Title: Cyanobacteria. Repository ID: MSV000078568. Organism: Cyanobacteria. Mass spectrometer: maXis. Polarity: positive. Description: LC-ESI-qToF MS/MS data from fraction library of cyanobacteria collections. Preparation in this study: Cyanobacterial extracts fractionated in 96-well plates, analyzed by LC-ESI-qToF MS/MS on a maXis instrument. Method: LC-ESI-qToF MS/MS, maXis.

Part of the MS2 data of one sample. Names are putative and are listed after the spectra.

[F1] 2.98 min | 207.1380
105.0690,145 (C8H9+)
109.0629,152 (C7H9O+ (loss of C6H10O))
121.1000,147 (C9H13+ (loss of C4H6O2))
122.0746,152
123.0781,206
135.0785,133 (C9H11O+ (loss of C4H8O))
137.0951,1000 (C9H13O+ (loss of C4H6O))
138.0993,123
139.1106,156 (C9H15O+ (loss of C4H4O))
147.1141,217
149.0960,230 (C10H13O+ (loss of C3H6O))
151.1085,280
161.0942,311 (C11H13O+ (loss of C2H6O))
163.1099,162 (C11H15O+ (loss of C2H4O))
165.1257,106 (C11H17O+ (loss of C2H2O))
170.0495,116
179.0657,117
189.0918,203
189.1303,123
191.1410,291
192.1462,112
207.1357,705 (C13H19O2+ precursor)
[F2] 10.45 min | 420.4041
133.0839,111
151.0957,539 (C6H15O4+)
152.0986,57
341.3386,50 (C22H45O2+ (loss of C2H9NO2))
342.3377,55 (C21H44NO2+ (loss of C3H10O2))
403.3781,1000 (C24H51O4+ (loss of NH3))
404.3798,352
405.3841,51
418.3668,43
[F3] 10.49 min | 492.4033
123.1142,30
147.1165,28 (C11H15+)
161.0975,29 (C11H13O+)
210.0691,29
242.2833,29 (C16H36N+)
270.2417,669 (C16H32NO2+)
271.2467,203
272.2435,59
276.1754,32
305.8162,31
320.8588,32
330.0723,28
415.3659,27
425.3612,175
443.2773,30
476.3959,35
477.3738,29
489.2630,29
490.2185,30
490.2664,29
490.2967,28
492.4018,1000 (C28H55NNaO4+ precursor)

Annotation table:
F1 (207.1380): Ion formula C13H19O2+; adduct and structure open.
Candidates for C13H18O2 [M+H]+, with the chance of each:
- 4-Oxo-b-ionone, CC(=O)C=CC1=C(C)C(=O)CCC1(C)C (18%)
- 3-but-3-enoyl-2,4,4-trimethylcyclohex-2-en-1-one, C=CCC(=O)C1=C(C)C(=O)CCC1(C)C (3%)
- something else (79%)
F2 (420.4041): Ion C24H54NO4+, likely [M+NH4]+ of C24H50O4; structure open.
Candidates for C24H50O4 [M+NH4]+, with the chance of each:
- 2-[2-(2-octadecoxyethoxy)ethoxy]ethanol, CCCCCCCCCCCCCCCCCCOCCOCCOCCO (50%)
- CC(C)CCCCCCCCCCCCCCCOCCOCCOCCO (in silico) (3%)
- something else (47%)
F3 (492.4033): Ion C28H55NNaO4+, likely [M+Na]+ of C28H55NO4; structure open. Another ion of the same compound would help confirm this. Estimated probability 0.93.
